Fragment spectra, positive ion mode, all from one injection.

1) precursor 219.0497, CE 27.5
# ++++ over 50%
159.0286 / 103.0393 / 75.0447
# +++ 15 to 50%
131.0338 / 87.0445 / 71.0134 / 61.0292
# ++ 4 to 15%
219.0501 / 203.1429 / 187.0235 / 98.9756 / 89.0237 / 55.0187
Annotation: Likely formula C8H10O7 ([M+H]+, ion C8H11O7+). Estimated probability 0.75.
Annotated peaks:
m/z 55.0187 C3H3O+
m/z 61.0292 C2H5O2+
m/z 71.0134 C3H3O2+
m/z 75.0447 C3H7O2+
m/z 87.0445 C4H7O2+
m/z 89.0237 C3H5O3+
m/z 103.0393 C4H7O3+
m/z 131.0338 C5H7O4+
m/z 159.0286 C6H7O5+
m/z 187.0235 C7H7O6+
m/z 219.0501 C8H11O7+ precursor

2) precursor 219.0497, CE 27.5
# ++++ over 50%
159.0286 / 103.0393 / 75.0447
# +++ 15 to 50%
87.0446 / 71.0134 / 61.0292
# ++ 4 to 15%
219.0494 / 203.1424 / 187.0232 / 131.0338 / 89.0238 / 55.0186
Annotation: Likely formula C8H10O7 ([M+H]+, ion C8H11O7+). Estimated probability 0.75.
Annotated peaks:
m/z 55.0186 C3H3O+
m/z 61.0292 C2H5O2+
m/z 71.0134 C3H3O2+
m/z 75.0447 C3H7O2+
m/z 87.0446 C4H7O2+
m/z 89.0238 C3H5O3+
m/z 103.0393 C4H7O3+
m/z 131.0338 C5H7O4+
m/z 159.0286 C6H7O5+
m/z 187.0232 C7H7O6+
m/z 219.0494 C8H11O7+ precursor

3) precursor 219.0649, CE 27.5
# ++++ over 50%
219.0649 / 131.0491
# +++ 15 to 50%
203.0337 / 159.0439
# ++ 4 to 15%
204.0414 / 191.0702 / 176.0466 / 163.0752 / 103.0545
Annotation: Ion formula C12H11O4+; adduct and structure open. Estimated probability 1.00.
Annotated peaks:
m/z 103.0545 C8H7+
m/z 131.0491 C9H7O+
m/z 159.0439 C10H7O2+
m/z 163.0752 C10H11O2+
m/z 176.0466 C10H8O3+•
m/z 191.0702 C11H11O3+
m/z 203.0337 C11H7O4+
m/z 204.0414 C11H8O4+•
m/z 219.0649 C12H11O4+ precursor

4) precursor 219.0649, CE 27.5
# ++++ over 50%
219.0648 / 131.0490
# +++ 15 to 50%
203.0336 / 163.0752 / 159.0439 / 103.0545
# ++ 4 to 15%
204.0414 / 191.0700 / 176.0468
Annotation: Ion formula C12H11O4+; adduct and structure open. Estimated probability 1.00.
Annotated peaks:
m/z 103.0545 C8H7+
m/z 131.0490 C9H7O+
m/z 159.0439 C10H7O2+
m/z 163.0752 C10H11O2+
m/z 176.0468 C10H8O3+•
m/z 191.0700 C11H11O3+
m/z 203.0336 C11H7O4+
m/z 219.0648 C12H11O4+ precursor

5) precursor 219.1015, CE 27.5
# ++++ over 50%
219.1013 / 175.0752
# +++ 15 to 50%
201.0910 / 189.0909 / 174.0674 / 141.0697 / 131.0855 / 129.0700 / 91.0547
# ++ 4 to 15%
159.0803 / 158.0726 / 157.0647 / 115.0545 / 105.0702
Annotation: Ion formula C13H15O3+; adduct and structure open. Estimated probability 1.00.
Annotated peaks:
m/z 91.0547 C7H7+
m/z 105.0702 C8H9+
m/z 115.0545 C9H7+
m/z 129.0700 C10H9+
m/z 131.0855 C10H11+
m/z 141.0697 C11H9+
m/z 157.0647 C11H9O+
m/z 158.0726 C11H10O+•
m/z 159.0803 C11H11O+
m/z 174.0674 C11H10O2+•
m/z 175.0752 C11H11O2+
m/z 189.0909 C12H13O2+
m/z 201.0910 C13H13O2+
m/z 219.1013 C13H15O3+ precursor

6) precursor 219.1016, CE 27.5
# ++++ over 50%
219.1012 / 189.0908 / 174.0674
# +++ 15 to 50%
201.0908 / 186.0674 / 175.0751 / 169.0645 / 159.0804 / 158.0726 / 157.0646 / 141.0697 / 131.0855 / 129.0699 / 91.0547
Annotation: Ion formula C13H15O3+; adduct and structure open. Estimated probability 1.00.
Annotated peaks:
m/z 91.0547 C7H7+
m/z 129.0699 C10H9+
m/z 131.0855 C10H11+
m/z 141.0697 C11H9+
m/z 157.0646 C11H9O+
m/z 158.0726 C11H10O+•
m/z 159.0804 C11H11O+
m/z 169.0645 C12H9O+
m/z 174.0674 C11H10O2+•
m/z 175.0751 C11H11O2+
m/z 186.0674 C12H10O2+•
m/z 189.0908 C12H13O2+
m/z 201.0908 C13H13O2+
m/z 219.1012 C13H15O3+ precursor

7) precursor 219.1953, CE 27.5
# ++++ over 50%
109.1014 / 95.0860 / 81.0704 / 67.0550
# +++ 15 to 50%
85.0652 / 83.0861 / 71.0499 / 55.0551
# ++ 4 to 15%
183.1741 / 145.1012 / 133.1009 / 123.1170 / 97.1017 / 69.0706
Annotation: Likely formula C12H26O3 ([M+H]+, ion C12H27O3+). Likely class: Fatty Acyls. Estimated probability 0.99.
Annotated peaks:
m/z 55.0551 C4H7+
m/z 67.0550 C5H7+
m/z 69.0706 C5H9+
m/z 71.0499 C4H7O+
m/z 81.0704 C6H9+
m/z 83.0861 C6H11+
m/z 85.0652 C5H9O+
m/z 95.0860 C7H11+
m/z 97.1017 C7H13+
m/z 109.1014 C8H13+
m/z 123.1170 C9H15+
m/z 183.1741 C12H23O+

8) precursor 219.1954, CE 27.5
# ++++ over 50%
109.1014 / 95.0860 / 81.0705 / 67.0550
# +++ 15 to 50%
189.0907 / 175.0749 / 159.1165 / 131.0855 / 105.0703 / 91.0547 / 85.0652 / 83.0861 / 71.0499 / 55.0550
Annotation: Likely formula C12H26O3 ([M+H]+, ion C12H27O3+). Likely class: Fatty Acyls. Estimated probability 0.99.
Annotated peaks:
m/z 55.0550 C4H7+
m/z 67.0550 C5H7+
m/z 71.0499 C4H7O+
m/z 81.0705 C6H9+
m/z 83.0861 C6H11+
m/z 85.0652 C5H9O+
m/z 95.0860 C7H11+
m/z 109.1014 C8H13+

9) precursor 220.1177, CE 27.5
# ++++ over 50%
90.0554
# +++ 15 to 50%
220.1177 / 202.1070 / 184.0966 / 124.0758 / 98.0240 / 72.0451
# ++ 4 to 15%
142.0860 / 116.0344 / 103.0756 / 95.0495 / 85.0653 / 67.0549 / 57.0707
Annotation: C9H17NO5, seen as [M+H]+. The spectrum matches pantothenic acid, CC(C)(CO)C(O)C(=O)NCCC(=O)O (MSI level 2). Class: Organooxygen compounds.
Annotated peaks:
m/z 57.0707 C4H9+
m/z 67.0549 C5H7+
m/z 72.0451 C3H6NO+
m/z 85.0653 C5H9O+
m/z 90.0554 C3H8NO2+
m/z 95.0495 C6H7O+
m/z 98.0240 C4H4NO2+
m/z 103.0756 C5H11O2+ (piece *C(O)C(C)(C)CO)
m/z 116.0344 C4H6NO3+ (piece *C(=O)NCCC(=O)O)
m/z 124.0758 C7H10NO+
m/z 142.0860 C7H12NO2+
m/z 184.0966 C9H14NO3+
m/z 202.1070 C9H16NO4+
m/z 220.1177 C9H18NO5+ precursor

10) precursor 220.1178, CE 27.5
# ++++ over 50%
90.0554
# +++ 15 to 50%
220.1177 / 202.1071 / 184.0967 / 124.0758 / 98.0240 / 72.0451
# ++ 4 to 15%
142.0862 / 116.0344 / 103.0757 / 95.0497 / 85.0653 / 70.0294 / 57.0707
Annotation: Level 2: pantothenic acid | C9H17NO5 | [M+H]+ | CC(C)(CO)C(O)C(=O)NCCC(=O)O. Belongs to Organic oxygen compounds > Organooxygen compounds.
Annotated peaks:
m/z 57.0707 C4H9+
m/z 70.0294 C3H4NO+
m/z 72.0451 C3H6NO+
m/z 85.0653 C5H9O+
m/z 90.0554 C3H8NO2+
m/z 95.0497 C6H7O+
m/z 98.0240 C4H4NO2+
m/z 103.0757 C5H11O2+ (piece *C(O)C(C)(C)CO)
m/z 116.0344 C4H6NO3+ (piece *C(=O)NCCC(=O)O)
m/z 124.0758 C7H10NO+
m/z 142.0862 C7H12NO2+
m/z 184.0967 C9H14NO3+
m/z 202.1071 C9H16NO4+
m/z 220.1177 C9H18NO5+ precursor

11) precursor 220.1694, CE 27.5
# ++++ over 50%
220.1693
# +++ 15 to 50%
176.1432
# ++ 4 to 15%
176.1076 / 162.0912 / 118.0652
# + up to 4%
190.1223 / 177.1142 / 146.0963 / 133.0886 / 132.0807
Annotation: Likely formula C14H21NO ([M+H]+, ion C14H22NO+). Estimated probability 0.98.
Structure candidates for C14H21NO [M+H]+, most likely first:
4-(4-butylphenyl)morpholine, CCCCc1ccc(N2CCOCC2)cc1 (0.14)
4-[4-(2-methylpropyl)phenyl]morpholine, CC(C)Cc1ccc(N2CCOCC2)cc1 (0.05)
4-[3-(2-methylpropyl)phenyl]morpholine, CC(C)Cc1cccc(N2CCOCC2)c1 (0.04)
other (0.77)
Annotated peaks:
m/z 118.0652 C8H8N+
m/z 132.0807 C9H10N+
m/z 146.0963 C10H12N+
m/z 162.0912 C10H12NO+
m/z 176.1076 C11H14NO+
m/z 176.1432 C12H18N+
m/z 190.1223 C12H16NO+
m/z 220.1693 C14H22NO+ precursor

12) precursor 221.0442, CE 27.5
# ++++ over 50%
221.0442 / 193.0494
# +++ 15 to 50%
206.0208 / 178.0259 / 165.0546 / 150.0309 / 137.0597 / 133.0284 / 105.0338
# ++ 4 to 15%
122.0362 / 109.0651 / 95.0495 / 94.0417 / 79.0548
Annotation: Ion formula C11H9O5+; adduct and structure open. Estimated probability 1.00.
Annotated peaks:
m/z 94.0417 C6H6O+•
m/z 105.0338 C7H5O+
m/z 122.0362 C7H6O2+•
m/z 133.0284 C8H5O2+
m/z 137.0597 C8H9O2+
m/z 150.0309 C8H6O3+•
m/z 165.0546 C9H9O3+
m/z 178.0259 C9H6O4+•
m/z 193.0494 C10H9O4+
m/z 206.0208 C10H6O5+•
m/z 221.0442 C11H9O5+ precursor

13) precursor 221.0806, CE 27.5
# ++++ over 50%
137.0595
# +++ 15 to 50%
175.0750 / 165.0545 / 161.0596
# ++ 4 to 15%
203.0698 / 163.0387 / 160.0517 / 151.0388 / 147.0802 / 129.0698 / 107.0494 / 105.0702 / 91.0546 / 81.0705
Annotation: Likely formula C12H12O4 ([M+H]+, ion C12H13O4+). Estimated probability 0.72.
Annotated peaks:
m/z 81.0705 C6H9+
m/z 91.0546 C7H7+
m/z 105.0702 C8H9+
m/z 107.0494 C7H7O+
m/z 129.0698 C10H9+
m/z 137.0595 C8H9O2+
m/z 147.0802 C10H11O+
m/z 151.0388 C8H7O3+
m/z 160.0517 C10H8O2+•
m/z 161.0596 C10H9O2+
m/z 163.0387 C9H7O3+
m/z 165.0545 C9H9O3+
m/z 175.0750 C11H11O2+
m/z 203.0698 C12H11O3+

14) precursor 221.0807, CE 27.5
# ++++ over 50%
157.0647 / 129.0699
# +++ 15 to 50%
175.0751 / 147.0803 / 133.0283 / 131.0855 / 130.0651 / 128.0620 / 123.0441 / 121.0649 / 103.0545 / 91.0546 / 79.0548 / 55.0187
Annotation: Ion formula C12H13O4+; adduct and structure open. Estimated probability 1.00.
Annotated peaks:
m/z 55.0187 C3H3O+
m/z 79.0548 C6H7+
m/z 91.0546 C7H7+
m/z 103.0545 C8H7+
m/z 121.0649 C8H9O+
m/z 123.0441 C7H7O2+
m/z 128.0620 C10H8+•
m/z 129.0699 C10H9+
m/z 131.0855 C10H11+
m/z 133.0283 C8H5O2+
m/z 147.0803 C10H11O+
m/z 157.0647 C11H9O+
m/z 175.0751 C11H11O2+

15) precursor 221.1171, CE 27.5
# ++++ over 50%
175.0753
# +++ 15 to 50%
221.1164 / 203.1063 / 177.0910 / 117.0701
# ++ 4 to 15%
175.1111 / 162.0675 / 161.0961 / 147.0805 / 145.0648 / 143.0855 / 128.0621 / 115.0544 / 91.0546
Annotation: Ion formula C13H17O3+; adduct and structure open. Estimated probability 1.00.
Annotated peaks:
m/z 91.0546 C7H7+
m/z 115.0544 C9H7+
m/z 117.0701 C9H9+
m/z 128.0621 C10H8+•
m/z 143.0855 C11H11+
m/z 145.0648 C10H9O+
m/z 147.0805 C10H11O+
m/z 161.0961 C11H13O+
m/z 162.0675 C10H10O2+•
m/z 175.0753 C11H11O2+
m/z 175.1111 C12H15O+
m/z 177.0910 C11H13O2+
m/z 203.1063 C13H15O2+
m/z 221.1164 C13H17O3+ precursor

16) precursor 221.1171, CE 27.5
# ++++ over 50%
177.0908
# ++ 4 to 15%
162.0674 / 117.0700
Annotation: Ion formula C13H17O3+; adduct and structure open. Estimated probability 1.00.
Annotated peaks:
m/z 117.0700 C9H9+
m/z 177.0908 C11H13O2+

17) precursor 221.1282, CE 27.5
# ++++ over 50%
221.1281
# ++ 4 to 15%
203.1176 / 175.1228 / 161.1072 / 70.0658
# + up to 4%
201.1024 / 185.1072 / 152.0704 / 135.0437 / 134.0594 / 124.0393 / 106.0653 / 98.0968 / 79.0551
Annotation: Likely formula C12H16N2O2 ([M+H]+, ion C12H17N2O2+). Estimated probability 0.82.
Annotated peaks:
m/z 70.0658 C4H8N+
m/z 79.0551 C6H7+
m/z 98.0968 C6H12N+
m/z 106.0653 C7H8N+
m/z 124.0393 C6H6NO2+
m/z 134.0594 C8H8NO+
m/z 135.0437 C8H7O2+
m/z 152.0704 C8H10NO2+
m/z 161.1072 C10H13N2+
m/z 175.1228 C11H15N2+
m/z 185.1072 C12H13N2+
m/z 203.1176 C12H15N2O+
m/z 221.1281 C12H17N2O2+ precursor

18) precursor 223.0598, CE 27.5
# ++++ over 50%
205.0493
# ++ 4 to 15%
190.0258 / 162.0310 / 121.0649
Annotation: Likely formula C11H10O5 ([M+H]+, ion C11H11O5+). Estimated probability 0.95.
Annotated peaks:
m/z 121.0649 C8H9O+
m/z 162.0310 C9H6O3+•
m/z 205.0493 C11H9O4+

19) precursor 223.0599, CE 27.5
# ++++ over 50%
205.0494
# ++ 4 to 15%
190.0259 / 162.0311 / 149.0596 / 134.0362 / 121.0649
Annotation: Likely formula C11H10O5 ([M+H]+, ion C11H11O5+). Estimated probability 0.94.
Annotated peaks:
m/z 121.0649 C8H9O+
m/z 149.0596 C9H9O2+
m/z 162.0311 C9H6O3+•
m/z 205.0494 C11H9O4+

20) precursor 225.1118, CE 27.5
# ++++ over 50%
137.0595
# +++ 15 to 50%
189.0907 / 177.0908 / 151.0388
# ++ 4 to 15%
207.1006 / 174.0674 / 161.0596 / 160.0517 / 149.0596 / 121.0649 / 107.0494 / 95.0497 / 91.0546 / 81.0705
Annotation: Likely formula C12H16O4 ([M+H]+, ion C12H17O4+). Estimated probability 0.99.
Annotated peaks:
m/z 81.0705 C6H9+
m/z 91.0546 C7H7+
m/z 95.0497 C6H7O+
m/z 107.0494 C7H7O+
m/z 121.0649 C8H9O+
m/z 137.0595 C8H9O2+
m/z 149.0596 C9H9O2+
m/z 151.0388 C8H7O3+
m/z 160.0517 C10H8O2+•
m/z 161.0596 C10H9O2+
m/z 177.0908 C11H13O2+
m/z 189.0907 C12H13O2+

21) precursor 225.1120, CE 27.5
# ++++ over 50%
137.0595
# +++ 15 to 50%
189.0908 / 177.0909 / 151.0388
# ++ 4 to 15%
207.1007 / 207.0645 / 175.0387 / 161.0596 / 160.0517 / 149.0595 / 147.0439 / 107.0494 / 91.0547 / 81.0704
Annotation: Likely formula C12H16O4 ([M+H]+, ion C12H17O4+). Estimated probability 0.99.
Annotated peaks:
m/z 81.0704 C6H9+
m/z 91.0547 C7H7+
m/z 107.0494 C7H7O+
m/z 137.0595 C8H9O2+
m/z 147.0439 C9H7O2+
m/z 149.0595 C9H9O2+
m/z 151.0388 C8H7O3+
m/z 160.0517 C10H8O2+•
m/z 161.0596 C10H9O2+
m/z 177.0909 C11H13O2+
m/z 189.0908 C12H13O2+

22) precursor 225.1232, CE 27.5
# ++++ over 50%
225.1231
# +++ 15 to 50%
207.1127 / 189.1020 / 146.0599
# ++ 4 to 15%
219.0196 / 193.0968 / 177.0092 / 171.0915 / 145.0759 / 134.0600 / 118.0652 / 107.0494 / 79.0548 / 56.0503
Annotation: Likely formula C11H16N2O3 ([M+H]+, ion C11H17N2O3+). Estimated probability 0.82.
Annotated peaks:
m/z 56.0503 C3H6N+
m/z 79.0548 C6H7+
m/z 107.0494 C7H7O+
m/z 118.0652 C8H8N+
m/z 134.0600 C8H8NO+
m/z 145.0759 C9H9N2+
m/z 146.0599 C9H8NO+
m/z 171.0915 C11H11N2+
m/z 189.1020 C11H13N2O+
m/z 193.0968 C10H13N2O2+
m/z 207.1127 C11H15N2O2+
m/z 225.1231 C11H17N2O3+ precursor

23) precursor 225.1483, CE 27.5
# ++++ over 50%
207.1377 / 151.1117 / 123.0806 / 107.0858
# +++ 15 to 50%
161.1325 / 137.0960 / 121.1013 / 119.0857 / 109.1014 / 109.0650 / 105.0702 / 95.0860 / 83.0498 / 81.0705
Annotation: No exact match. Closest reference: FA 18:2;O3 ([M+H-2H2O]+ 293.2111), shifted by -68.0626 (-C5H8). Ion formula C13H21O3+. The formula is firmer than the structure.
Annotated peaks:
m/z 81.0705 C6H9+
m/z 83.0498 C5H7O+
m/z 95.0860 C7H11+
m/z 105.0702 C8H9+
m/z 107.0858 C8H11+
m/z 109.0650 C7H9O+
m/z 109.1014 C8H13+
m/z 119.0857 C9H11+
m/z 121.1013 C9H13+
m/z 123.0806 C8H11O+
m/z 137.0960 C9H13O+
m/z 151.1117 C10H15O+
m/z 161.1325 C12H17+
m/z 207.1377 C13H19O2+

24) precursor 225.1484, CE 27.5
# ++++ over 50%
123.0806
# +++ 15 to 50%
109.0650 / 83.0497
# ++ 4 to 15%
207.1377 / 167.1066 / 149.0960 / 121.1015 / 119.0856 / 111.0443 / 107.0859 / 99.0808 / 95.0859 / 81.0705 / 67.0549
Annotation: Likely formula C13H20O3 ([M+H]+, ion C13H21O3+). Estimated probability 0.81.
Annotated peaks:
m/z 67.0549 C5H7+
m/z 81.0705 C6H9+
m/z 83.0497 C5H7O+
m/z 95.0859 C7H11+
m/z 99.0808 C6H11O+
m/z 107.0859 C8H11+
m/z 109.0650 C7H9O+
m/z 111.0443 C6H7O2+
m/z 119.0856 C9H11+
m/z 121.1015 C9H13+
m/z 123.0806 C8H11O+
m/z 149.0960 C10H13O+
m/z 167.1066 C10H15O2+
m/z 207.1377 C13H19O2+

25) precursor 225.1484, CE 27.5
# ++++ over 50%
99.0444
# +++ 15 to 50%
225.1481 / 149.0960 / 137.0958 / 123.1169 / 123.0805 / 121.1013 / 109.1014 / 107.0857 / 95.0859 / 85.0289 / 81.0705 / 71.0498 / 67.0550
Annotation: Ion formula C13H21O3+; adduct and structure open. Estimated probability 1.00.
Annotated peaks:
m/z 67.0550 C5H7+
m/z 71.0498 C4H7O+
m/z 81.0705 C6H9+
m/z 85.0289 C4H5O2+
m/z 95.0859 C7H11+
m/z 99.0444 C5H7O2+
m/z 107.0857 C8H11+
m/z 109.1014 C8H13+
m/z 121.1013 C9H13+
m/z 123.0805 C8H11O+
m/z 123.1169 C9H15+
m/z 137.0958 C9H13O+
m/z 149.0960 C10H13O+
m/z 225.1481 C13H21O3+ precursor

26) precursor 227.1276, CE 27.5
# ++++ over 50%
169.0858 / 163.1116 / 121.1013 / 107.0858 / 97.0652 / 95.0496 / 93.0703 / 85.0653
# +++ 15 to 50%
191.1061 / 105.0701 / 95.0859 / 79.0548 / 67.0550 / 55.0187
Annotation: Formula C12H18O4 ([M+H]+), rings plus double bonds: 4. No structure assigned.
Annotated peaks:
m/z 55.0187 C3H3O+
m/z 67.0550 C5H7+
m/z 79.0548 C6H7+
m/z 85.0653 C5H9O+
m/z 93.0703 C7H9+
m/z 95.0496 C6H7O+
m/z 95.0859 C7H11+
m/z 97.0652 C6H9O+
m/z 105.0701 C8H9+
m/z 107.0858 C8H11+
m/z 121.1013 C9H13+
m/z 163.1116 C11H15O+
m/z 169.0858 C9H13O3+
m/z 191.1061 C12H15O2+

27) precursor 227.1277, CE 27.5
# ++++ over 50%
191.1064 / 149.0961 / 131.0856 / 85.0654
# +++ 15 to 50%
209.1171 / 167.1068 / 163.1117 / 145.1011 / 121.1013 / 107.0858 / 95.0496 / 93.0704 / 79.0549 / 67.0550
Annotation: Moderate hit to 12-hydroxyjasmonic acid, C1CC(CC(=O)O)C(CC=CCCO)C1=O; C12H18O4 as [M+H]+. The formula is firmer than the structure. Class: Fatty Acyls.
Annotated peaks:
m/z 79.0549 C6H7+
m/z 85.0654 C5H9O+
m/z 93.0704 C7H9+
m/z 95.0496 C6H7O+
m/z 107.0858 C8H11+
m/z 121.1013 C9H13+
m/z 131.0856 C10H11+
m/z 145.1011 C11H13+
m/z 149.0961 C10H13O+
m/z 163.1117 C11H15O+
m/z 167.1068 C10H15O2+
m/z 191.1064 C12H15O2+
m/z 209.1171 C12H17O3+

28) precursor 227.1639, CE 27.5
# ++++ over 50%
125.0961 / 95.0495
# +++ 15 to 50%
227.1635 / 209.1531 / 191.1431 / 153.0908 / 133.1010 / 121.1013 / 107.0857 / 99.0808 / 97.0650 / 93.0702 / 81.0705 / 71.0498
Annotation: Ion formula C13H23O3+; adduct and structure open. Estimated probability 1.00.
Annotated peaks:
m/z 71.0498 C4H7O+
m/z 81.0705 C6H9+
m/z 93.0702 C7H9+
m/z 95.0495 C6H7O+
m/z 97.0650 C6H9O+
m/z 99.0808 C6H11O+
m/z 107.0857 C8H11+
m/z 121.1013 C9H13+
m/z 125.0961 C8H13O+
m/z 133.1010 C10H13+
m/z 153.0908 C9H13O2+
m/z 191.1431 C13H19O+
m/z 209.1531 C13H21O2+
m/z 227.1635 C13H23O3+ precursor

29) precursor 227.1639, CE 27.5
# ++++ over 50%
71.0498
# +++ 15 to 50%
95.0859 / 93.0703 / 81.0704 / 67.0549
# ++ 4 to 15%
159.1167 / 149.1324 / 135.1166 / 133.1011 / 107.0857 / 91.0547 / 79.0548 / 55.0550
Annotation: Ion formula C13H23O3+; adduct and structure open. Likely class: Fatty Acyls. Estimated probability 1.00.
Annotated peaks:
m/z 55.0550 C4H7+
m/z 67.0549 C5H7+
m/z 71.0498 C4H7O+
m/z 79.0548 C6H7+
m/z 81.0704 C6H9+
m/z 91.0547 C7H7+
m/z 93.0703 C7H9+
m/z 95.0859 C7H11+
m/z 107.0857 C8H11+
m/z 133.1011 C10H13+
m/z 135.1166 C10H15+
m/z 149.1324 C11H17+
m/z 159.1167 C12H15+

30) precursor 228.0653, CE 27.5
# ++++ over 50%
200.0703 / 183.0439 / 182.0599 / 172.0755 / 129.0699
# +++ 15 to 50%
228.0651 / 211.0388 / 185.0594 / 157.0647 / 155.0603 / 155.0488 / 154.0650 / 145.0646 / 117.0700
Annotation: Likely formula C13H9NO3 ([M+H]+, ion C13H10NO3+). Estimated probability 0.89.
Annotated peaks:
m/z 129.0699 C10H9+
m/z 145.0646 C10H9O+
m/z 154.0650 C11H8N+
m/z 155.0488 C11H7O+
m/z 157.0647 C11H9O+
m/z 172.0755 C11H10NO+
m/z 182.0599 C12H8NO+
m/z 183.0439 C12H7O2+
m/z 185.0594 C12H9O2+
m/z 200.0703 C12H10NO2+
m/z 211.0388 C13H7O3+
m/z 228.0651 C13H10NO3+ precursor

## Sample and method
Species named by the depositors: Clematis chinensis
MS platform: Q Exactive
Title: Reference metabolome of Clematis chinensis, several tissues, redundant spectra removed
